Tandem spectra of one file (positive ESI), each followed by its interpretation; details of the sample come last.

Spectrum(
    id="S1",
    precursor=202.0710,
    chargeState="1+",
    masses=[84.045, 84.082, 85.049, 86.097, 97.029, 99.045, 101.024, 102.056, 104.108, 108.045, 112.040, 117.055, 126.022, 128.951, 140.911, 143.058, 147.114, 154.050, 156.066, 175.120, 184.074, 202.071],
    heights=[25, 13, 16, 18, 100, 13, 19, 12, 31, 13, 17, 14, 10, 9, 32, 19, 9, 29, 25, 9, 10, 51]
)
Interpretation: The ion is C8H12NO5+. RT = 0.6 min.
Annotated peaks: 84.045 C4H6NO+ | 84.082 C5H10N+ | 86.097 C5H12N+ | 97.029 C5H5O2+ | 99.045 C5H7O2+ | 101.024 C4H5O3+ | 102.056 C4H8NO2+ | 108.045 C6H6NO+ | 112.040 C5H6NO2+ | 117.055 C5H9O3+ | 154.050 C7H8NO3+ | 156.066 C7H10NO3+ | 202.071 precursor

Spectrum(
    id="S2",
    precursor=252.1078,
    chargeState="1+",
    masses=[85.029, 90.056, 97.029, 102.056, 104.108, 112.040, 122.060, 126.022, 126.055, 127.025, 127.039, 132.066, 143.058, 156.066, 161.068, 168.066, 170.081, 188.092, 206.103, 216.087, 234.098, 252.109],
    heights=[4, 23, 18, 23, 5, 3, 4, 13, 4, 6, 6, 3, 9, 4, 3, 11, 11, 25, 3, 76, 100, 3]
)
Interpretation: Likely formula C9H17NO7 ([M+H]+, ion C9H18NO7+). RT = 0.6 min.
Chance of each structure for C9H17NO7 [M+H]+: 0.17 N-(1-Deoxy-1-fructosyl)alanine, CC(NCC1(O)OC(CO)C(O)C1O)C(=O)O | 0.11 N-(1-deoxy-fructopyranos-1-yl)-alanine betaine, CC(NCC1(O)OCC(O)C(O)C1O)C(=O)O | 0.06 CC(NCC(=O)C(O)C(O)C(O)CO)C(=O)O | 0.04 CC(NC(C=O)C(O)C(O)C(O)CO)C(=O)O | 0.04 CC(NC1(CO)OCC(O)C(O)C1O)C(=O)O | 0.58 other
Annotated peaks: 90.056 C3H8NO2+ | 97.029 C5H5O2+ | 102.056 C4H8NO2+ | 104.108 C5H14NO+ | 127.039 C6H7O3+ | 168.066 C8H10NO3+ | 170.081 C8H12NO3+ | 188.092 C8H14NO4+ | 216.087 C9H14NO5+ | 234.098 C9H16NO6+ | 252.109 precursor

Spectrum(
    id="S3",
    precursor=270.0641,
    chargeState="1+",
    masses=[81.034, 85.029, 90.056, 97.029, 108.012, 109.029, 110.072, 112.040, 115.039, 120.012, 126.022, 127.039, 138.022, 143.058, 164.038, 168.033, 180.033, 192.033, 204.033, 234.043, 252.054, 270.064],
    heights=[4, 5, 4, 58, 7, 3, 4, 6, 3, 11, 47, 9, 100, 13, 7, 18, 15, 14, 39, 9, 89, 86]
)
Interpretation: The ion is C8H16NO7S+. RT = 0.6 min.
Annotated peaks: 81.034 C5H5O+ | 85.029 C4H5O2+ | 97.029 C5H5O2+ | 108.012 C2H6NO2S+ | 112.040 C5H6NO2+ | 120.012 C3H6NO2S+ | 126.022 C2H8NO3S+ | 127.039 C6H7O3+ | 138.022 C3H8NO3S+ | 164.038 C5H10NO3S+ | 168.033 C4H10NO4S+ | 180.033 C5H10NO4S+ | 192.033 C6H10NO4S+ | 204.033 C7H10NO4S+ | 270.064 precursor

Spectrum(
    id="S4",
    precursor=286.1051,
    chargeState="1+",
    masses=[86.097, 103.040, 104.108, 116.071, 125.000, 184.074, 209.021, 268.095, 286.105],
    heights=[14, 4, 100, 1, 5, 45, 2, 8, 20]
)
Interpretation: The ion is C9H21NO7P+. RT = 0.6 min.
Chance of each structure: 0.23 alpha-lysophosphatidylcholine, C[N+](C)(C)CCOP(=O)(O)OCC(CO)OC=O as [M+H]+ | 0.14 C[N+](C)(C)CCOP(=O)([O-])OCC(O)COC=O as [M+H]+ (in silico) | 0.63 other
Annotated peaks: 86.097 C5H12N+ | 103.040 C4H7O3+ | 104.108 C5H14NO+ | 125.000 C2H6O4P+ | 184.074 C5H15NO4P+ | 286.105 precursor

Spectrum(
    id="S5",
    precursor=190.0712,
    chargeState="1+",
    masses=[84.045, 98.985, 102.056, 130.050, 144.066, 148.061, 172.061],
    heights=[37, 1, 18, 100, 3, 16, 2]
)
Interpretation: N-acetyl-dl-glutamic acid, C7H11NO5, [M+H]+, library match (level 2). SMILES CC(O)=NC(CCC(=O)O)C(=O)O Regioisomers cannot be ruled out by MS2. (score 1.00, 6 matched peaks). RT = 0.7 min.
Annotated peaks: 84.045 C4H6NO+ | 102.056 C4H8NO2+ | 130.050 C5H8NO3+ from *CC(N=C(C)O)C(=O)O | 144.066 C6H10NO3+ | 148.061 C5H10NO4+ | 172.061 C7H10NO4+

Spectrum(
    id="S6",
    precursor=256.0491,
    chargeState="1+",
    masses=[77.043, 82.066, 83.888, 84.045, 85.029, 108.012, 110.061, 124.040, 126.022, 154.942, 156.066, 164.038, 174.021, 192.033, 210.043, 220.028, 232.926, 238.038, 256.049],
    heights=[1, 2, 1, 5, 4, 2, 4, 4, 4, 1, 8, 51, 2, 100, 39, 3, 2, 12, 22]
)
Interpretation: Likely formula C7H13NO7S ([M+H]+, ion C7H14NO7S+). RT = 0.7 min.
Chance of each structure for C7H13NO7S [M+H]+: 0.22 2-(2-sulfoethylamino)pentanedioic acid, O=C(O)CCC(NCCS(=O)(=O)O)C(=O)O | 0.78 other
Annotated peaks: 84.045 C4H6NO+ | 124.040 C6H6NO2+ | 126.022 C2H8NO3S+ | 156.066 C7H10NO3+ | 164.038 C5H10NO3S+ | 192.033 C6H10NO4S+ | 210.043 C6H12NO5S+ | 256.049 precursor

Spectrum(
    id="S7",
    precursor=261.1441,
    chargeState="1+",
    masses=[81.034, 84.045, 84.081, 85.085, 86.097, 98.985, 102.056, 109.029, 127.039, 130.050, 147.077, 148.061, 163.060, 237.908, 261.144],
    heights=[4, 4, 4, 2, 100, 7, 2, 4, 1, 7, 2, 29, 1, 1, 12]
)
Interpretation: C11H20N2O5, [M+H]+: Leu-Glu or an isomer (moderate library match). CC(C)CC(N)C(=O)NC(CCC(=O)O)C(=O)O The spectrum does not separate it from Isoleucylglutamate (CCC(C)C(N)C(=O)NC(CCC(=O)O)C(=O)O). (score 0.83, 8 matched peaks). RT = 0.8 min.
Annotated peaks: 84.045 C4H6NO+ | 84.081 C5H10N+ | 86.097 C5H12N+ | 102.056 C4H8NO2+ | 130.050 C5H8NO3+ | 147.077 C5H11N2O3+ | 148.061 C5H10NO4+ | 261.144 precursor

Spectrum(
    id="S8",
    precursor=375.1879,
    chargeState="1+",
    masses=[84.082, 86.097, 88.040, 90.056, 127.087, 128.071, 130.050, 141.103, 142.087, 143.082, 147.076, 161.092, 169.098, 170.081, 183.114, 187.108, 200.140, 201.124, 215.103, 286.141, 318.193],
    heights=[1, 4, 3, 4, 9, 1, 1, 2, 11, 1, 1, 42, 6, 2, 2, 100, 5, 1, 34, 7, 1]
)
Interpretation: Likely formula C15H26N4O7 ([M+H]+, ion C15H27N4O7+). RT = 0.9 min.
Annotated peaks: 86.097 C5H12N+ | 127.087 C6H11N2O+ | 142.087 C7H12NO2+ | 161.092 C6H13N2O3+ | 169.098 C8H13N2O2+ | 187.108 C8H15N2O3+ | 200.140 C9H18N3O2+ | 215.103 C9H15N2O4+ | 286.141 C12H20N3O5+

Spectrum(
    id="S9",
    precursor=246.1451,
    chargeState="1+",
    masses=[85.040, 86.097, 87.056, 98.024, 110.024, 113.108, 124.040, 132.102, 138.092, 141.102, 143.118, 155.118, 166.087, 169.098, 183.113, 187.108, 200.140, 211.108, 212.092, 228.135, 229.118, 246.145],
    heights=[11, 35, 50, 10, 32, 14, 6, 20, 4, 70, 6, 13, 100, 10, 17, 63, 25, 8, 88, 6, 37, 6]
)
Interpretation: Likely formula C10H19N3O4 ([M+H]+, ion C10H20N3O4+). RT = 1.0 min.
Chance of each structure for C10H19N3O4 [M+H]+: 0.18 Asparaginyl-Isoleucine, CCC(C)C(NC(=O)C(N)CC(N)=O)C(=O)O | 0.04 Asn-Leu, CC(C)CC(NC(=O)C(N)CC(N)=O)C(=O)O | 0.78 other
Annotated peaks: 85.040 C3H5N2O+ | 86.097 C5H12N+ | 87.056 C3H7N2O+ | 98.024 C4H4NO2+ | 110.024 C5H4NO2+ | 113.108 C6H13N2+ | 124.040 C6H6NO2+ | 132.102 C6H14NO2+ | 138.092 C8H12NO+ | 141.102 C7H13N2O+ | 143.118 C7H15N2O+ | 155.118 C8H15N2O+ | 166.087 C9H12NO2+ | 169.098 C8H13N2O2+ | 183.113 C9H15N2O2+ | 187.108 C8H15N2O3+ | 200.140 C9H18N3O2+ | 211.108 C10H15N2O3+ | 228.135 C10H18N3O3+ | 229.118 C10H17N2O4+ | 246.145 precursor

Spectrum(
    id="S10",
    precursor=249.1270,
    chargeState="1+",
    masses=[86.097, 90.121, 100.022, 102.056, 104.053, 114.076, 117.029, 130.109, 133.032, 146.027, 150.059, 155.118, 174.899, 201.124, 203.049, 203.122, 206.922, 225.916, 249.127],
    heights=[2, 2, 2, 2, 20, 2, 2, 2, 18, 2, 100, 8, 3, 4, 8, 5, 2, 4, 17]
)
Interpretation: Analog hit: Met-C4:0 | CCCC(=O)NC(CCSC)C(=O)O | [M+H]+ | delta +29.0265 | +CH3N. Ion C10H21N2O3S+, neutral C10H20N2O3S. The scaffold is a hypothesis. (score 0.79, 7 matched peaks). RT = 1.0 min.
Annotated peaks: 102.056 C4H8NO2+ | 104.053 C4H10NS+ | 133.032 C5H9O2S+ | 150.059 C5H12NO2S+ | 155.118 C8H15N2O+ | 201.124 C9H17N2O3+ | 203.122 C9H19N2OS+ | 249.127 precursor

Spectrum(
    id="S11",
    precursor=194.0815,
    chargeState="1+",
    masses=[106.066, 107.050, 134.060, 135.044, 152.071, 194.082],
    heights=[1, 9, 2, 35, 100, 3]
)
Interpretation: The ion is C10H12NO3+. RT = 1.0 min.
Annotated peaks: 107.050 C7H7O+ | 135.044 C8H7O2+ | 152.071 C8H10NO2+ | 194.082 precursor

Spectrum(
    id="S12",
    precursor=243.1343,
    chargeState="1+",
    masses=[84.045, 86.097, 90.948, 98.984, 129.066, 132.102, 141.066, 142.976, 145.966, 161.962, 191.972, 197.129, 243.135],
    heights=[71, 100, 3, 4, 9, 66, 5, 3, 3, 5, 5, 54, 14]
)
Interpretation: The ion is C11H19N2O4+. Class: Carboxylic acids and derivatives. RT = 1.1 min.
Annotated peaks: 84.045 C4H6NO+ | 86.097 C5H12N+ | 129.066 C5H9N2O2+ | 132.102 C6H14NO2+ | 141.066 C6H9N2O2+ | 197.129 C10H17N2O2+ | 243.135 precursor

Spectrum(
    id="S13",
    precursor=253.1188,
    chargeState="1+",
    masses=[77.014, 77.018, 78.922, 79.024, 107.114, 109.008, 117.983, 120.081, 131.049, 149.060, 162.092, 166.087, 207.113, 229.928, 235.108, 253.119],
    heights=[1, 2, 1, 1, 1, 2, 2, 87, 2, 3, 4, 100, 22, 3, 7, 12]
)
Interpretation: Formula C12H16N2O4, ion [M+H]+. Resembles Ser-phe (NC(CO)C(=O)NC(Cc1ccccc1)C(=O)O) but not peak for peak; possibly an isomer. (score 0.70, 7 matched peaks). RT = 1.4 min.
Annotated peaks: 120.081 C8H10N+ | 131.049 C9H7O+ | 149.060 C9H9O2+ | 162.092 C10H12NO+ | 166.087 C9H12NO2+ | 207.113 C11H15N2O2+ | 235.108 C12H15N2O3+ | 253.119 precursor

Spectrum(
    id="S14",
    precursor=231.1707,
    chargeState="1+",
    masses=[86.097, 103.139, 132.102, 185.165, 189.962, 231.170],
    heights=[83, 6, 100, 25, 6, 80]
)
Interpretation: Likely formula C11H22N2O3 ([M+H]+, ion C11H23N2O3+). RT = 1.7 min.
Chance of each structure for C11H22N2O3 [M+H]+: 0.22 2-(5-aminopentanoylamino)-4-methylpentanoic acid, CC(C)CC(NC(=O)CCCCN)C(=O)O | 0.06 Valylleucine, CC(C)CC(NC(=O)C(N)C(C)C)C(=O)O | 0.03 2-(3-isobutylureido)-3-methylpentanoic acid, CCC(C)C(NC(=O)NCC(C)C)C(=O)O | 0.69 other
Annotated peaks: 86.097 C5H12N+ | 132.102 C6H14NO2+ | 231.170 precursor

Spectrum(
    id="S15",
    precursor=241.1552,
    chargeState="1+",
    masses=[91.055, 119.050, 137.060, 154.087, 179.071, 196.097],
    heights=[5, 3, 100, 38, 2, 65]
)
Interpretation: Likely formula C12H17NO3 ([M+NH4]+, ion C12H21N2O3+). RT = 2.5 min.
Chance of each structure for C12H17NO3 [M+NH4]+: 0.21 N-[2-(3,4-dihydroxyphenyl)ethyl]butanamide, CCCC(=O)NCCc1ccc(O)c(O)c1 (in silico) | 0.79 other
Annotated peaks: 91.055 C7H7+ | 137.060 C8H9O2+ | 154.087 C8H12NO2+ | 196.097 C10H14NO3+

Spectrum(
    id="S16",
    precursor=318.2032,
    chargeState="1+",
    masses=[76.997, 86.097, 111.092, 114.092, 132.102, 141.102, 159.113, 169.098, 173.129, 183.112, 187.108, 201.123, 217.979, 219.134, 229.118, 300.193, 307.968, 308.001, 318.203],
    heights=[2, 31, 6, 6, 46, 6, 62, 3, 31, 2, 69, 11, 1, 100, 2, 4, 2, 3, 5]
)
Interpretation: Likely formula C14H27N3O5 ([M+H]+, ion C14H28N3O5+). Class: Polypeptides. RT = 2.7 min.
Annotated peaks: 86.097 C5H12N+ | 111.092 C6H11N2+ | 114.092 C6H12NO+ | 132.102 C6H14NO2+ | 141.102 C7H13N2O+ | 159.113 C7H15N2O2+ | 173.129 C8H17N2O2+ | 187.108 C8H15N2O3+ | 219.134 C9H19N2O4+ | 300.193 C14H26N3O4+ | 318.203 precursor

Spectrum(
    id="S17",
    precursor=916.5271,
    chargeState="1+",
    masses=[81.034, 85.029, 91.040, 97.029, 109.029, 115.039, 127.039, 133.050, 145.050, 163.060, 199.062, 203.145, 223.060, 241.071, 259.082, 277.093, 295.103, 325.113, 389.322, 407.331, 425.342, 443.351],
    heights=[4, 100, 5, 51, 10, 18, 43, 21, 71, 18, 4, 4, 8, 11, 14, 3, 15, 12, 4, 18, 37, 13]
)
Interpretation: Likely formula C46H74O17 ([M+NH4]+, ion C46H78NO17+). RT = 4.0 min.
Chance of each structure for C46H74O17 [M+NH4]+: 0.06 CC1(C)CCC2(C(=O)O)CCC3C(=CCC4C3(C)CCC3C(C)(C)C(OC5OC(CO)C(O)C(OC6OC(COC7OCC(O)C(O)C7O)C(O)C(O)C6O)C5O)CCC34C)C2C1 | 0.04 Bacopasaponin C, CC(C)=CC1COC23CC4(CO2)C(CCC2C5(C)CCC(OC6OCC(O)C(OC7OC(CO)C(O)C(O)C7O)C6OC6OC(CO)C(O)C6O)C(C)(C)C5CCC24C)C3C1(C)O | 0.90 other
Annotated peaks: 85.029 C4H5O2+ | 91.040 C3H7O3+ | 97.029 C5H5O2+ | 109.029 C6H5O2+ | 115.039 C5H7O3+ | 127.039 C6H7O3+ | 133.050 C5H9O4+ | 145.050 C6H9O4+ | 163.060 C6H11O5+ | 223.060 C11H11O5+ | 241.071 C11H13O6+ | 259.082 C11H15O7+ | 295.103 C11H19O9+

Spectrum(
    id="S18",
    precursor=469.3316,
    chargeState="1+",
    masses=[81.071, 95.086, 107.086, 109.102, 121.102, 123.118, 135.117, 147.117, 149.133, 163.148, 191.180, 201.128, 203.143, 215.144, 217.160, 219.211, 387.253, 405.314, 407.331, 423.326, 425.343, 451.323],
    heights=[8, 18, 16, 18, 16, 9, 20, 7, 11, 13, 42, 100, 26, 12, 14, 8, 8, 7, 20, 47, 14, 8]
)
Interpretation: The ion is C30H45O4+. RT = 4.1 min.
Annotated peaks: 81.071 C6H9+ | 95.086 C7H11+ | 107.086 C8H11+ | 109.102 C8H13+ | 121.102 C9H13+ | 123.118 C9H15+ | 135.117 C10H15+ | 147.117 C11H15+ | 149.133 C11H17+ | 163.148 C12H19+ | 191.180 C14H23+ | 201.128 C14H17O+ | 215.144 C15H19O+ | 217.160 C15H21O+ | 425.343 C29H45O2+ | 451.323 C30H43O3+

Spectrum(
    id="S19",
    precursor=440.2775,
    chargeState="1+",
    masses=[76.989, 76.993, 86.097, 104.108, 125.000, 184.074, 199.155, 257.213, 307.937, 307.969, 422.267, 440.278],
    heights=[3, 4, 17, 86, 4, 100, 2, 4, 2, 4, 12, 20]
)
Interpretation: lysophosphatidylcholine; LPC 12:0; C20H42NO7P; [M+H]+. Branching and the place of the chain on the backbone are not determined. RT = 4.7 min.
Annotated peaks: 86.097 C5H12N+ | 104.108 C5H14NO+ | 184.074 C5H15NO4P+ | 440.278 precursor

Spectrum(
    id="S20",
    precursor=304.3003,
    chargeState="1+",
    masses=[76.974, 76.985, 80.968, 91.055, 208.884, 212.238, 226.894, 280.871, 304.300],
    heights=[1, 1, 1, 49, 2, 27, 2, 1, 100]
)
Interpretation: The ion is C21H38N+. RT = 5.0 min.
Annotated peaks: 91.055 C7H7+ | 212.238 C14H30N+ | 304.300 precursor

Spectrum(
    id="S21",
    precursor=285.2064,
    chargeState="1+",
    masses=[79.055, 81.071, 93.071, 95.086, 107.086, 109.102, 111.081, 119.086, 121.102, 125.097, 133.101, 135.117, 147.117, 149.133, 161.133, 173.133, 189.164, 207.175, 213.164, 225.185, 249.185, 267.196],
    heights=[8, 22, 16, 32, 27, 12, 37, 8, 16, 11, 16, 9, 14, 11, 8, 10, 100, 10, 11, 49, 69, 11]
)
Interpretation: The ion is C16H29O4+. RT = 5.0 min.
Annotated peaks: 79.055 C6H7+ | 81.071 C6H9+ | 93.071 C7H9+ | 95.086 C7H11+ | 107.086 C8H11+ | 109.102 C8H13+ | 111.081 C7H11O+ | 119.086 C9H11+ | 121.102 C9H13+ | 125.097 C8H13O+ | 133.101 C10H13+ | 135.117 C10H15+ | 147.117 C11H15+ | 149.133 C11H17+ | 173.133 C13H17+ | 189.164 C14H21+ | 207.175 C14H23O+ | 213.164 C16H21+ | 225.185 C14H25O2+ | 249.185 C16H25O2+ | 267.196 C16H27O3+

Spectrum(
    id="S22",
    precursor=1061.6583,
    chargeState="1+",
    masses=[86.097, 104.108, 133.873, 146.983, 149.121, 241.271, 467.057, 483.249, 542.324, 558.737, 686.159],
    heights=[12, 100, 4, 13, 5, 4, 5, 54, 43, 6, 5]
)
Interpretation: The ion is C52H100N2NaO14P2+. Class: Glycerophospholipids. RT = 5.5 min.
Annotated peaks: 86.097 C5H12N+ | 104.108 C5H14NO+ | 146.983 C2H5NaO4P+

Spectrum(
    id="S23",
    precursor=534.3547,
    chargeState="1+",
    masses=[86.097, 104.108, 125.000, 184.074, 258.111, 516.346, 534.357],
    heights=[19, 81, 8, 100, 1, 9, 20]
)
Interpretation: lysophosphatidylcholine; LPC 19:2; C27H52NO7P; [M+H]+. RT = 5.8 min.
Annotated peaks: 86.097 C5H12N+ | 104.108 C5H14NO+ | 125.000 C2H6O4P+ | 184.074 C5H15NO4P+ | 516.346 C27H51NO6P+ | 534.357 precursor

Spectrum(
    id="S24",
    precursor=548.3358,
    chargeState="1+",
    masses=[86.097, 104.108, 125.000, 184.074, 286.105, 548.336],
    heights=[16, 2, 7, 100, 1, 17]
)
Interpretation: The ion is C27H51NO8P+. RT = 5.9 min.
Annotated peaks: 86.097 C5H12N+ | 125.000 C2H6O4P+ | 184.074 C5H15NO4P+ | 548.336 precursor

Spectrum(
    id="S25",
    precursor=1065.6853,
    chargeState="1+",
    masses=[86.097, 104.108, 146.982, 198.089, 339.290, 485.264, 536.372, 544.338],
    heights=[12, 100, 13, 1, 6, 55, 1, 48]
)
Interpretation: The ion is C52H104N2NaO14P2+. RT = 6.0 min.
Annotated peaks: 86.097 C5H12N+ | 104.108 C5H14NO+ | 146.982 C2H5NaO4P+ | 339.290 C19H40NaO3+

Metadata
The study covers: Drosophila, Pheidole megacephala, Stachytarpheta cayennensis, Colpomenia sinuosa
MS platform: Q Exactive
Sample metadata: latitude and longitude as deposited: 21.63 N, 158.04 W; material: insect; method: C18 reverse phase, positive mode, Q Exactive; extract: methanol-water (4:1)
Study: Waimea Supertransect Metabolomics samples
